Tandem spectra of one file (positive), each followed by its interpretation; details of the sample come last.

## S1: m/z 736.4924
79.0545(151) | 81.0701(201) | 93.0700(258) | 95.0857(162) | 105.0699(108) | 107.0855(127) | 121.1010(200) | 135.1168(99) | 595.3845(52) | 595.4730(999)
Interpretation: Lipid: PE 36:6 (C41H70NO8P, [M+H]+). tR 17.7 min.
Peak assignments: 79.0545 C6H7+ | 81.0701 C6H9+ | 93.0700 C7H9+ | 95.0857 C7H11+ | 105.0699 C8H9+ | 107.0855 C8H11+ | 121.1010 C9H13+ | 135.1168 C10H15+ | 595.4730 C39H63O4+

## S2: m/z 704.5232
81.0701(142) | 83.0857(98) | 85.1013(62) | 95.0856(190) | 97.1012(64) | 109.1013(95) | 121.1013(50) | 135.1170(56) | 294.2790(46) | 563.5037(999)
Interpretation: phosphatidylethanolamine; PE 33:1; C38H74NO8P; [M+H]+. tR 17.7 min.
Peak assignments: 81.0701 C6H9+ | 83.0857 C6H11+ | 85.1013 C6H13+ | 95.0856 C7H11+ | 97.1012 C7H13+ | 109.1013 C8H13+ | 121.1013 C9H13+ | 135.1170 C10H15+ | 294.2790 C19H36NO+ | 563.5037 C36H67O4+

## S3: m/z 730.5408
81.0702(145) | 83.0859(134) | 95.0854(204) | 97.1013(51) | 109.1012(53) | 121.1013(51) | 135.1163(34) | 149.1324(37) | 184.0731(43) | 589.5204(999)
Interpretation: PE 35:2, C40H76NO8P, [M+H]+; phosphatidylethanolamine by its class-specific fragments. tR 17.8 min.
Peak assignments: 81.0702 C6H9+ | 83.0859 C6H11+ | 95.0854 C7H11+ | 97.1013 C7H13+ | 109.1012 C8H13+ | 121.1013 C9H13+ | 589.5204 C38H69O4+

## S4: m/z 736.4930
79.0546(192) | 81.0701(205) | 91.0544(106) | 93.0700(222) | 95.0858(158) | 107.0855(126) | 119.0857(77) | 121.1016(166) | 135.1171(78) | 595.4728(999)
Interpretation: [M+H]+ of PE 36:6, C41H70NO8P (rule-based lipid annotation). tR 17.8 min.
Peak assignments: 79.0546 C6H7+ | 81.0701 C6H9+ | 91.0544 C7H7+ | 93.0700 C7H9+ | 95.0858 C7H11+ | 107.0855 C8H11+ | 119.0857 C9H11+ | 121.1016 C9H13+ | 135.1171 C10H15+ | 595.4728 C39H63O4+

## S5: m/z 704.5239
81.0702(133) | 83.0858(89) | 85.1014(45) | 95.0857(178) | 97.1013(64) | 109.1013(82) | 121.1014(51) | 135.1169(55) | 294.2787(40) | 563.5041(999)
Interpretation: phosphatidylethanolamine; PE 33:1; C38H74NO8P; [M+H]+. Only the total of carbons and double bonds is known. tR 17.8 min.
Peak assignments: 81.0702 C6H9+ | 83.0858 C6H11+ | 85.1014 C6H13+ | 95.0857 C7H11+ | 97.1013 C7H13+ | 109.1013 C8H13+ | 121.1014 C9H13+ | 135.1169 C10H15+ | 294.2787 C19H36NO+ | 563.5041 C36H67O4+

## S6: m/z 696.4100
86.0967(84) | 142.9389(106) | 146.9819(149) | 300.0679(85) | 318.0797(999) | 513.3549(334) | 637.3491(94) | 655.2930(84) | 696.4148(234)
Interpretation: No confident match or formula. tR 17.8 min.

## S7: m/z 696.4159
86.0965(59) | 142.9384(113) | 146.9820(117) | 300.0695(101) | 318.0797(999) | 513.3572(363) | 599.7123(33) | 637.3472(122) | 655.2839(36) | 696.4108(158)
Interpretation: No confident match or formula. tR 17.8 min.

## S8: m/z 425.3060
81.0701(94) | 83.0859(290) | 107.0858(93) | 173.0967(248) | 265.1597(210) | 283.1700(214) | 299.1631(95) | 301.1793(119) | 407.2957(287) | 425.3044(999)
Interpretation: Ion formula probably C28H41O3+. Class: Steroids and steroid derivatives. tR 17.8 min.
Peak assignments: 81.0701 C6H9+ | 83.0859 C6H11+ | 107.0858 C8H11+ | 173.0967 C12H13O+ | 265.1597 C19H21O+ | 283.1700 C19H23O2+ | 299.1631 C19H23O3+ | 301.1793 C19H25O3+ | 407.2957 C28H39O2+ | 425.3044 C28H41O3+ (precursor)

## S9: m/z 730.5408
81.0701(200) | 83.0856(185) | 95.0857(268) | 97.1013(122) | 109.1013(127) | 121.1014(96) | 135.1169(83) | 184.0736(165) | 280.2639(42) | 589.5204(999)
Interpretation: The ion is C40H77NO8P+. Class: Glycerophospholipids. tR 17.9 min.
Peak assignments: 81.0701 C6H9+ | 83.0856 C6H11+ | 95.0857 C7H11+ | 97.1013 C7H13+ | 109.1013 C8H13+ | 121.1014 C9H13+ | 135.1169 C10H15+ | 184.0736 C5H15NO4P+ | 280.2639 C18H34NO+ | 589.5204 C38H69O4+

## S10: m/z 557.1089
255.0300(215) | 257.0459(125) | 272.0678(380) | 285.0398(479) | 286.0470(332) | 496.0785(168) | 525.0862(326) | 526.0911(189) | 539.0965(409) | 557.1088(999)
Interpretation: Likely formula C30H20O11 ([M+H]+, ion C30H21O11+). tR 17.9 min.
Peak assignments: 272.0678 C15H12O5+• | 285.0398 C15H9O6+ | 286.0470 C15H10O6+• | 496.0785 C28H16O9+• | 526.0911 C29H18O10+• | 539.0965 C30H19O10+ | 557.1088 C30H21O11+ (precursor)

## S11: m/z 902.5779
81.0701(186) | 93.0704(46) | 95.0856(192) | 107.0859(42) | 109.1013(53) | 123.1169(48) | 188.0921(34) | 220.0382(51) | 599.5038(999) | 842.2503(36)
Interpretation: The ion is C47H85NO13P+. Class: Glycerophospholipids. tR 17.9 min.
Peak assignments: 81.0701 C6H9+ | 93.0704 C7H9+ | 95.0856 C7H11+ | 107.0859 C8H11+ | 109.1013 C8H13+ | 123.1169 C9H15+ | 599.5038 C39H67O4+

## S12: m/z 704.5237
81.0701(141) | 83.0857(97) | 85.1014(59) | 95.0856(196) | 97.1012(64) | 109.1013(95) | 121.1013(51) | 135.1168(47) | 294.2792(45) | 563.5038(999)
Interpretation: Lipid: PE 33:1 (C38H74NO8P, [M+H]+). tR 17.9 min.
Peak assignments: 81.0701 C6H9+ | 83.0857 C6H11+ | 85.1014 C6H13+ | 95.0856 C7H11+ | 97.1012 C7H13+ | 109.1013 C8H13+ | 121.1013 C9H13+ | 135.1168 C10H15+ | 294.2792 C19H36NO+ | 563.5038 C36H67O4+

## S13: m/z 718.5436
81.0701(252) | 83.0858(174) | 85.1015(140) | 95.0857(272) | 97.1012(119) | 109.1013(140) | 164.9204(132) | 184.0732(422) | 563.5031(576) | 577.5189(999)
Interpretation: The ion is C39H77NO8P+. Class: Glycerophospholipids. tR 17.9 min.
Peak assignments: 81.0701 C6H9+ | 83.0858 C6H11+ | 85.1015 C6H13+ | 95.0857 C7H11+ | 97.1012 C7H13+ | 109.1013 C8H13+ | 184.0732 C5H15NO4P+ | 563.5031 C36H67O4+ | 577.5189 C37H69O4+

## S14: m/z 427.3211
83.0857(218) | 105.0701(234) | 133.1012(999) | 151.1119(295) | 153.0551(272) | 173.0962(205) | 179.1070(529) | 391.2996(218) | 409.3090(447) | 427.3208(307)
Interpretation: The ion is C28H43O3+. Class: Steroids and steroid derivatives. tR 18.0 min.
Peak assignments: 83.0857 C6H11+ | 105.0701 C8H9+ | 133.1012 C10H13+ | 151.1119 C10H15O+ | 153.0551 C8H9O3+ | 173.0962 C12H13O+ | 179.1070 C11H15O2+ | 391.2996 C28H39O+ | 409.3090 C28H41O2+ | 427.3208 C28H43O3+ (precursor)

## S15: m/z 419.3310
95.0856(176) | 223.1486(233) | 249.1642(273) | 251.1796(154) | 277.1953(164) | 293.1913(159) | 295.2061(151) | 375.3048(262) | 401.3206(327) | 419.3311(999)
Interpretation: The ion is C30H43O+. tR 18.0 min.
Peak assignments: 95.0856 C7H11+ | 223.1486 C17H19+ | 249.1642 C19H21+ | 251.1796 C19H23+ | 277.1953 C21H25+ | 293.1913 C21H25O+ | 295.2061 C21H27O+ | 375.3048 C28H39+ | 401.3206 C30H41+ | 419.3311 C30H43O+ (precursor)

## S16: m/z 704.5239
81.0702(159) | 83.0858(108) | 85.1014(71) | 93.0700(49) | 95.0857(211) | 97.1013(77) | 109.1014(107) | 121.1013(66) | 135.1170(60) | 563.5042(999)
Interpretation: PE 33:1, C38H74NO8P, [M+H]+; phosphatidylethanolamine by its class-specific fragments. tR 18.0 min.
Peak assignments: 81.0702 C6H9+ | 83.0858 C6H11+ | 85.1014 C6H13+ | 93.0700 C7H9+ | 95.0857 C7H11+ | 97.1013 C7H13+ | 109.1014 C8H13+ | 121.1013 C9H13+ | 135.1170 C10H15+ | 563.5042 C36H67O4+

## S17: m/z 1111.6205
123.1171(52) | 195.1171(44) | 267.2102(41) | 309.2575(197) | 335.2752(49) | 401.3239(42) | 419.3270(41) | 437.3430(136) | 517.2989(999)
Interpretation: Not annotated. tR 18.0 min.

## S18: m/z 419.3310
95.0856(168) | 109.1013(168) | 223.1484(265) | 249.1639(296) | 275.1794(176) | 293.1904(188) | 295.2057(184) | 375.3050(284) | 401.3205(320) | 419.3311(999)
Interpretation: The ion is C30H43O+. tR 18.0 min.
Peak assignments: 95.0856 C7H11+ | 109.1013 C8H13+ | 223.1484 C17H19+ | 249.1639 C19H21+ | 275.1794 C21H23+ | 293.1904 C21H25O+ | 295.2057 C21H27O+ | 375.3050 C28H39+ | 401.3205 C30H41+ | 419.3311 C30H43O+ (precursor)

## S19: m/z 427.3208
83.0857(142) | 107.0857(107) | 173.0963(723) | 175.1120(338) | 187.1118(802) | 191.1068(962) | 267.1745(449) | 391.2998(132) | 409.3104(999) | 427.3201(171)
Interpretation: The ion is C28H43O3+. tR 18.1 min.
Peak assignments: 83.0857 C6H11+ | 107.0857 C8H11+ | 173.0963 C12H13O+ | 175.1120 C12H15O+ | 187.1118 C13H15O+ | 191.1068 C12H15O2+ | 267.1745 C19H23O+ | 391.2998 C28H39O+ | 409.3104 C28H41O2+ | 427.3201 C28H43O3+ (precursor)

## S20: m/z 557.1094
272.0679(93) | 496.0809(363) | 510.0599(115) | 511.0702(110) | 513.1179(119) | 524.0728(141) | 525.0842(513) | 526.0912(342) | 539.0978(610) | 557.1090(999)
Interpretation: The ion is C30H21O11+. tR 18.1 min.
Peak assignments: 272.0679 C15H12O5+• | 496.0809 C28H16O9+• | 513.1179 C29H21O9+ | 524.0728 C29H16O10+• | 525.0842 C29H17O10+ | 526.0912 C29H18O10+• | 539.0978 C30H19O10+ | 557.1090 C30H21O11+ (precursor)

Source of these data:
Species: Fusarium culmorum
Acquired on: Q-Exactive
Preparation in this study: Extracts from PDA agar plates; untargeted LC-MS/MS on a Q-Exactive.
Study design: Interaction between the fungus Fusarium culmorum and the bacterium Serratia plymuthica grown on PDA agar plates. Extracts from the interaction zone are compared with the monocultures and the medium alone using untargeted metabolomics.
Medium: PDA agar
Treatment: monoculture
Study: Fusarium - Serratia Interaction
Keywords: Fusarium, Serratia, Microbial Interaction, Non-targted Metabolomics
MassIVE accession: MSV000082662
